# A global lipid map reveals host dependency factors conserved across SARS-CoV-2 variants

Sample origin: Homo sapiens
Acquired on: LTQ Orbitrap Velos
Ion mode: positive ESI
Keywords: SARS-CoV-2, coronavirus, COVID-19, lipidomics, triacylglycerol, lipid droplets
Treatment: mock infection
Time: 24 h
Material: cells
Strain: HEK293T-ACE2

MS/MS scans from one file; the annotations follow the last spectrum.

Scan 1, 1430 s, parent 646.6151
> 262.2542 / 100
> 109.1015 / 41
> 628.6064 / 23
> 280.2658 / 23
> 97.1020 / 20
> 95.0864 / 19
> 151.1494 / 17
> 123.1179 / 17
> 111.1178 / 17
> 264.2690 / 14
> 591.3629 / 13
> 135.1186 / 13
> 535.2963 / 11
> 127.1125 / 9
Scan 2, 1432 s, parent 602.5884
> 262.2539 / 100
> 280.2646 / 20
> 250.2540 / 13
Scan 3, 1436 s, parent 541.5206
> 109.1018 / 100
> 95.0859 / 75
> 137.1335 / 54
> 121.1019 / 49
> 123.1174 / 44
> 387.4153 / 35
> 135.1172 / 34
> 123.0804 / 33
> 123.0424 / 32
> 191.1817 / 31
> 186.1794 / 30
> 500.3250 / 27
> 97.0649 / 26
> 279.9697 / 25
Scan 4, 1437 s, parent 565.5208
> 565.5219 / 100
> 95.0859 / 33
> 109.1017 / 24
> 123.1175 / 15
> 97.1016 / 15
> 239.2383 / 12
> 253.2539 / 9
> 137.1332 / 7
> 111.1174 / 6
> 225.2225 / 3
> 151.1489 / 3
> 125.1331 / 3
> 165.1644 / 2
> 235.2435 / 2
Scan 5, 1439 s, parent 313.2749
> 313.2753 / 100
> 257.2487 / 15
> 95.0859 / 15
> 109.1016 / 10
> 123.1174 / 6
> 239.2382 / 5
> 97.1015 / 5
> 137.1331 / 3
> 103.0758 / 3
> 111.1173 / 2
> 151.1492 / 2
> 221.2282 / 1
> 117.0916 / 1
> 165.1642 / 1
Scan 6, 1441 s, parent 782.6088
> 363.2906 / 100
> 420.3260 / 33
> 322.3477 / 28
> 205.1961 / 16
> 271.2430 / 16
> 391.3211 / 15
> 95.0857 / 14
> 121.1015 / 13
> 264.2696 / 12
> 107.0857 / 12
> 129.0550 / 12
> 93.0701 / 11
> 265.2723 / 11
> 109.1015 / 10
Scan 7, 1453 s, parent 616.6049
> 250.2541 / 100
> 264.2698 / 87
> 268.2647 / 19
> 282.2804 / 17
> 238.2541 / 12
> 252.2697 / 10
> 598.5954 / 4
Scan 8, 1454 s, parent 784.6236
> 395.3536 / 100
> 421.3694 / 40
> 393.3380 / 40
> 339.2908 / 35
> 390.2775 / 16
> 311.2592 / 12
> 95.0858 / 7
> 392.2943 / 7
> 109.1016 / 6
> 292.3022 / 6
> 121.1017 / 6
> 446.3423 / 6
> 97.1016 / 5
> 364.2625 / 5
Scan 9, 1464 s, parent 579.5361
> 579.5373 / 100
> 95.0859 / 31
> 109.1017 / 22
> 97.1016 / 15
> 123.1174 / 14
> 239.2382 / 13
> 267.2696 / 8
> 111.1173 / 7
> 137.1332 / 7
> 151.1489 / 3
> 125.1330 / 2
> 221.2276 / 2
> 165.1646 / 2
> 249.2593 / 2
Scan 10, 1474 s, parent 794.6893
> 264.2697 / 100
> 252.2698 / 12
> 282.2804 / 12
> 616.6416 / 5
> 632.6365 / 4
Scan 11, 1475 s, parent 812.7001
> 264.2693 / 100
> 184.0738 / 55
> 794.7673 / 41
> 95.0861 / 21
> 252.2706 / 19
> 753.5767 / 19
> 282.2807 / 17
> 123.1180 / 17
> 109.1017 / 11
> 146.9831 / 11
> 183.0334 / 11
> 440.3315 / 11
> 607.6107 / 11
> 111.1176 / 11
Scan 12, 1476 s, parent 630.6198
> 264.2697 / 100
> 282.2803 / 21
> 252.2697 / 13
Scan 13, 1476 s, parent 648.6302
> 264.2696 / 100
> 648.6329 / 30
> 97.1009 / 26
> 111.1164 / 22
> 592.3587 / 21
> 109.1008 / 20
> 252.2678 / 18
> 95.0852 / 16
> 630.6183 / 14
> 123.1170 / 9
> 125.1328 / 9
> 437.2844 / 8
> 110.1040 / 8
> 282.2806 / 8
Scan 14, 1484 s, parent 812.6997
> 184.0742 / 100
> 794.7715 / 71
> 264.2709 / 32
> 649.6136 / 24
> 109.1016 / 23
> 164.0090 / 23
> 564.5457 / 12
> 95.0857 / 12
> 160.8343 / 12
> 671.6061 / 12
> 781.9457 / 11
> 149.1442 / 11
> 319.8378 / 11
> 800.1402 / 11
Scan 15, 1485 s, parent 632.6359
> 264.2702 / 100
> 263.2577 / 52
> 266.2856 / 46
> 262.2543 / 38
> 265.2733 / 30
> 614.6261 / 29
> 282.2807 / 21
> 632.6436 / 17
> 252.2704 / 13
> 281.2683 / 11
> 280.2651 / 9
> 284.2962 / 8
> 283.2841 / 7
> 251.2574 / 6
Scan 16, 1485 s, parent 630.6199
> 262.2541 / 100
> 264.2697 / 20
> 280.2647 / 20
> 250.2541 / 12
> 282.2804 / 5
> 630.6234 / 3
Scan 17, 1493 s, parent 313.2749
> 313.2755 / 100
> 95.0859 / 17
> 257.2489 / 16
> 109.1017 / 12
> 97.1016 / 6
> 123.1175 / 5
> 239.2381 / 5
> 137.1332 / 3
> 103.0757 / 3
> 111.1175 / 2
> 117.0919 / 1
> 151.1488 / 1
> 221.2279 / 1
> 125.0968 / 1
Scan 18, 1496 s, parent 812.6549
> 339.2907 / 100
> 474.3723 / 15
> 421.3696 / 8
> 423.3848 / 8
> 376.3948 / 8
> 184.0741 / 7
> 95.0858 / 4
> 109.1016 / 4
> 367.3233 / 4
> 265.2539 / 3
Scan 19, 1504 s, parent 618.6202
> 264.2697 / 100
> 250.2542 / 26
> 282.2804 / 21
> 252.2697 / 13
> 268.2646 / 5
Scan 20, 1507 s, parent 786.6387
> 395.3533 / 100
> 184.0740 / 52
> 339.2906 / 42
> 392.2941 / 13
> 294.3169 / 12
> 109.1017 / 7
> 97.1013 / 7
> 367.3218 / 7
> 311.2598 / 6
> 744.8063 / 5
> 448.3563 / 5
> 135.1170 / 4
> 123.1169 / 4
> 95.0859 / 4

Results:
1 (646.6151): C42H80NO3+; most likely C42H79NO3 as [M+H]+. No structure assigned.
Fragment ions: m/z 95.0864 C7H11+; m/z 97.1020 C7H13+; m/z 109.1015 C8H13+; m/z 111.1178 C8H15+; m/z 123.1179 C9H15+; m/z 127.1125 C8H15O+; m/z 151.1494 C11H19+; m/z 262.2542 C18H32N+; m/z 264.2690 C18H34N+; m/z 628.6064 C42H78NO2+ loss of H2O
2 (602.5884): Ion formula C40H76NO2+; adduct and structure open. Class: Fatty Acyls. (p = 1.00).
Fragment ions: m/z 250.2540 C17H32N+; m/z 262.2539 C18H32N+; m/z 280.2646 C18H34NO+
3 (541.5206): Ion formula C34H69O4+; adduct and structure open. (p = 0.90).
Fragment ions: m/z 95.0859 C7H11+; m/z 97.0649 C6H9O+; m/z 109.1018 C8H13+; m/z 121.1019 C9H13+; m/z 123.0804 C8H11O+; m/z 123.1174 C9H15+; m/z 135.1172 C10H15+; m/z 137.1335 C10H17+
4 (565.5208): Ion formula C36H69O4+; adduct and structure open. Class: Glycerolipids. (p = 1.00).
Fragment ions: m/z 95.0859 C7H11+; m/z 97.1016 C7H13+; m/z 109.1017 C8H13+; m/z 111.1174 C8H15+; m/z 123.1175 C9H15+; m/z 125.1331 C9H17+; m/z 137.1332 C10H17+; m/z 151.1489 C11H19+; m/z 165.1644 C12H21+; m/z 225.2225 C15H29O+; m/z 235.2435 C17H31+; m/z 239.2383 C16H31O+; m/z 253.2539 C17H33O+; m/z 565.5219 C36H69O4+ precursor
5 (313.2749): Ion formula C19H37O3+; adduct and structure open. Class: Glycerolipids. May be an in-source fragment.
Fragment ions: m/z 95.0859 C7H11+; m/z 97.1015 C7H13+; m/z 103.0758 C5H11O2+; m/z 109.1016 C8H13+; m/z 111.1173 C8H15+; m/z 117.0916 C6H13O2+; m/z 123.1174 C9H15+; m/z 137.1331 C10H17+; m/z 151.1492 C11H19+; m/z 165.1642 C12H21+; m/z 239.2382 C16H31O+ loss of C3H6O2; m/z 257.2487 C16H33O2+ loss of C3H4O; m/z 313.2753 C19H37O3+ precursor
6 (782.6088): Ion formula C45H85NO7P+; adduct and structure open. Class: Glycerophospholipids.
Fragment ions: m/z 93.0701 C7H9+; m/z 95.0857 C7H11+; m/z 107.0857 C8H11+; m/z 109.1015 C8H13+; m/z 121.1015 C9H13+; m/z 129.0550 C6H9O3+; m/z 205.1961 C15H25+; m/z 264.2696 C18H34N+; m/z 271.2430 C20H31+; m/z 322.3477 C22H44N+; m/z 363.2906 C23H39O3+; m/z 391.3211 C25H43O3+
7 (616.6049): [M+H-H2O]+ of Cer 41:2;O2, C41H79NO3 (rule-based lipid annotation).
Fragment ions: m/z 238.2541 C16H32N+; m/z 250.2541 C17H32N+; m/z 252.2697 C17H34N+; m/z 264.2698 C18H34N+; m/z 268.2647 C17H34NO+; m/z 282.2804 C18H36NO+
8 (784.6236): Ion formula C45H87NO7P+; adduct and structure open.
Fragment ions: m/z 95.0858 C7H11+; m/z 97.1016 C7H13+; m/z 109.1016 C8H13+; m/z 121.1017 C9H13+; m/z 292.3022 C20H38N+; m/z 311.2592 C19H35O3+; m/z 339.2908 C21H39O3+; m/z 364.2625 C18H39NO4P+; m/z 390.2775 C20H41NO4P+; m/z 392.2943 C20H43NO4P+; m/z 393.3380 C25H45O3+; m/z 395.3536 C25H47O3+; m/z 421.3694 C27H49O3+; m/z 446.3423 C24H49NO4P+
9 (579.5361): Ion formula C37H71O4+; adduct and structure open. Class: Glycerolipids.
Fragment ions: m/z 95.0859 C7H11+; m/z 97.1016 C7H13+; m/z 109.1017 C8H13+; m/z 111.1173 C8H15+; m/z 123.1174 C9H15+; m/z 125.1330 C9H17+; m/z 137.1332 C10H17+; m/z 151.1489 C11H19+; m/z 165.1646 C12H21+; m/z 221.2276 C16H29+; m/z 239.2382 C16H31O+; m/z 249.2593 C18H33+; m/z 267.2696 C18H35O+; m/z 579.5373 C37H71O4+ precursor
10 (794.6893): C48H92NO7+; most likely C48H93NO8 as [M+H-H2O]+. No structure assigned. Class: Sphingolipids.
Fragment ions: m/z 252.2698 C17H34N+; m/z 264.2697 C18H34N+; m/z 282.2804 C18H36NO+; m/z 616.6416 C42H82NO+
11 (812.7001): Level 3: HexCer 18:1;O2/24:0 | C48H93NO8 | [M+H]+.
Fragment ions: m/z 95.0861 C7H11+; m/z 109.1017 C8H13+; m/z 111.1176 C8H15+; m/z 123.1180 C9H15+; m/z 252.2706 C17H34N+; m/z 264.2693 C18H34N+; m/z 282.2807 C18H36NO+
12 (630.6198): C42H80NO2+; most likely C42H81NO3 as [M+H-H2O]+. No structure assigned. Class: Sphingolipids.
Fragment ions: m/z 252.2697 C17H34N+; m/z 264.2697 C18H34N+; m/z 282.2803 C18H36NO+
13 (648.6302): Fragments are those of a ceramide. Mass fits Cer 18:1;O2/24:1, C42H81NO3, as [M+H]+.
Fragment ions: m/z 95.0852 C7H11+; m/z 97.1009 C7H13+; m/z 109.1008 C8H13+; m/z 111.1164 C8H15+; m/z 123.1170 C9H15+; m/z 125.1328 C9H17+; m/z 264.2696 C18H34N+; m/z 282.2806 C18H36NO+; m/z 630.6183 C42H80NO2+ loss of H2O; m/z 648.6329 C42H82NO3+ precursor
14 (812.6997): Level 3: HexCer 18:1;O2/24:0 | C48H93NO8 | [M+H]+.
Fragment ions: m/z 95.0857 C7H11+; m/z 109.1016 C8H13+; m/z 649.6136 C42H81O4+
15 (632.6359): ceramide; Cer 42:1;O2; C42H83NO3; [M+H-H2O]+.
Fragment ions: m/z 252.2704 C17H34N+; m/z 262.2543 C18H32N+; m/z 264.2702 C18H34N+; m/z 266.2856 C18H36N+; m/z 280.2651 C18H34NO+; m/z 282.2807 C18H36NO+; m/z 284.2962 C18H38NO+; m/z 614.6261 C42H80NO+ loss of H2O; m/z 632.6436 C42H82NO2+ precursor
16 (630.6199): Ion formula C42H80NO2+; adduct and structure open. Class: Fatty Acyls. (p = 1.00).
Fragment ions: m/z 250.2541 C17H32N+; m/z 262.2541 C18H32N+; m/z 264.2697 C18H34N+; m/z 280.2647 C18H34NO+; m/z 282.2804 C18H36NO+; m/z 630.6234 C42H80NO2+ precursor
17 (313.2749): Ion formula C19H37O3+; adduct and structure open. Class: Glycerolipids. (p = 1.00).
Fragment ions: m/z 95.0859 C7H11+; m/z 97.1016 C7H13+; m/z 103.0757 C5H11O2+; m/z 109.1017 C8H13+; m/z 111.1175 C8H15+; m/z 117.0919 C6H13O2+; m/z 123.1175 C9H15+; m/z 125.0968 C8H13O+; m/z 137.1332 C10H17+; m/z 151.1488 C11H19+; m/z 221.2279 C16H29+ loss of C3H8O3; m/z 239.2381 C16H31O+ loss of C3H6O2; m/z 257.2489 C16H33O2+ loss of C3H4O; m/z 313.2755 C19H37O3+ precursor
18 (812.6549): C47H91NO7P+; most likely C47H90NO7P as [M+H]+. No structure assigned. (p = 0.99).
Fragment ions: m/z 95.0858 C7H11+; m/z 184.0741 C5H15NO4P+; m/z 339.2907 C21H39O3+; m/z 376.3948 C26H50N+; m/z 421.3696 C27H49O3+; m/z 423.3848 C27H51O3+; m/z 474.3723 C26H53NO4P+
19 (618.6202): Lipid: Cer 18:1;O2/23:0 (C41H81NO3, [M+H-H2O]+).
Fragment ions: m/z 250.2542 C17H32N+; m/z 252.2697 C17H34N+; m/z 264.2697 C18H34N+; m/z 268.2646 C17H34NO+; m/z 282.2804 C18H36NO+
20 (786.6387): Ion formula C45H89NO7P+; adduct and structure open. Class: Glycerophospholipids. (p = 1.00).
Fragment ions: m/z 95.0859 C7H11+; m/z 97.1013 C7H13+; m/z 109.1017 C8H13+; m/z 123.1169 C9H15+; m/z 135.1170 C10H15+; m/z 184.0740 C5H15NO4P+; m/z 294.3169 C20H40N+; m/z 311.2598 C19H35O3+; m/z 339.2906 C21H39O3+; m/z 367.3218 C23H43O3+; m/z 392.2941 C20H43NO4P+; m/z 395.3533 C25H47O3+; m/z 448.3563 C24H51NO4P+
